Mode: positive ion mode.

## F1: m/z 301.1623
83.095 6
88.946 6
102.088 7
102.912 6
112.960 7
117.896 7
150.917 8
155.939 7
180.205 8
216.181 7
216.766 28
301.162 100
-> Unassigned. Elutes at 2004 s.

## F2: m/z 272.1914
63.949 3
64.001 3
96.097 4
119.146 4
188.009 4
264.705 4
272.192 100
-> No annotation. Elutes at 1969 s.

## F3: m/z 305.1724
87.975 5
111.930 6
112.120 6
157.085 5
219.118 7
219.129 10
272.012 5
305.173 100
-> Unassigned. Elutes at 1949 s.

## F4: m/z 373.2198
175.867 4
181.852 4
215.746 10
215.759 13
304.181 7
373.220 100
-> No annotation. Elutes at 1929 s.

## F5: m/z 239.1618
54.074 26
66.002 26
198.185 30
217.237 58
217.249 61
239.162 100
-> No annotation. Elutes at 2028 s.

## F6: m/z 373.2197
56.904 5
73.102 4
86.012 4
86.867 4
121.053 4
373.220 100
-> No annotation. Elutes at 2015 s.

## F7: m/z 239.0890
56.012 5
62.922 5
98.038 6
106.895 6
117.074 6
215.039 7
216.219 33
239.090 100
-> No confident match or formula. Elutes at 2043 s.

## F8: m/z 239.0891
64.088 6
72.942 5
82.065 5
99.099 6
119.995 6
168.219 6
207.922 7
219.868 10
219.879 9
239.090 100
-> Not annotated. Elutes at 1978 s.

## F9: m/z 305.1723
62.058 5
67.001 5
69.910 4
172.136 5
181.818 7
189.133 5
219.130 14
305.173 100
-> Not annotated. Elutes at 2035 s.

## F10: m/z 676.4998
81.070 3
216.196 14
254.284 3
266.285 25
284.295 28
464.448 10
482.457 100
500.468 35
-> C36H70NO10+; most likely C36H69NO10 as [M+H]+. No structure assigned. Confidence 0.96. Elutes at 2023 s.
Annotated peaks: 500.468 C30H62NO4+; 482.457 C30H60NO3+; 464.448 C30H58NO2+; 284.295 C18H38NO+; 266.285 C18H36N+; 216.196 C12H26NO2+
Possible structures for C36H69NO10 [M+H]+ (probability): 0.19 CCCCCCCCCCCCCCCC(O)C(COC1OC(C(=O)O)C(O)C(O)C1O)NC(=O)C(O)CCCCCCCCCC (in silico); 0.81 other

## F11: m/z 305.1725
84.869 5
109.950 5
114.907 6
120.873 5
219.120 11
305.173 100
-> No annotation. Elutes at 2013 s.

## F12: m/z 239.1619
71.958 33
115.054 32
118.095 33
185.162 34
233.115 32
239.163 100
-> No confident match or formula. Elutes at 1937 s.

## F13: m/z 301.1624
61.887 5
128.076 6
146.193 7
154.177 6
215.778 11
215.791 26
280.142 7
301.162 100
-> Not annotated. Elutes at 1963 s.

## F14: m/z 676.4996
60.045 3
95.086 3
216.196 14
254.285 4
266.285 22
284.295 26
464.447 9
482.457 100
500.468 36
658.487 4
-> C36H70NO10+; most likely C36H69NO10 as [M+H]+. No structure assigned. Confidence 0.96. Elutes at 2002 s.
Annotated peaks: 500.468 C30H62NO4+; 482.457 C30H60NO3+; 464.447 C30H58NO2+; 284.295 C18H38NO+; 266.285 C18H36N+; 216.196 C12H26NO2+
Possible structures for C36H69NO10 [M+H]+ (probability): 0.19 CCCCCCCCCCCCCCCC(O)C(COC1OC(C(=O)O)C(O)C(O)C1O)NC(=O)C(O)CCCCCCCCCC (in silico); 0.81 other

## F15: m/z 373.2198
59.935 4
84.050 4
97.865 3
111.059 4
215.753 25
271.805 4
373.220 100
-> Unknown. Elutes at 1951 s.

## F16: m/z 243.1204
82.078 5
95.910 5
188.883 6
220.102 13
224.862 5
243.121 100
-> Unknown. Elutes at 2010 s.

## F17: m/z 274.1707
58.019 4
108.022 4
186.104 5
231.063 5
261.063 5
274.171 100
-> No annotation. Elutes at 1948 s.

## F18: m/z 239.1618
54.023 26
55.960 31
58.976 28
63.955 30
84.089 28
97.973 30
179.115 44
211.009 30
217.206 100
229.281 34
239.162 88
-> No confident match or formula. Elutes at 2056 s.

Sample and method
Source given for the study: environmental samples
Extract: PPL solid-phase extraction
Material: algae extract
Method: laboratory 24
Title: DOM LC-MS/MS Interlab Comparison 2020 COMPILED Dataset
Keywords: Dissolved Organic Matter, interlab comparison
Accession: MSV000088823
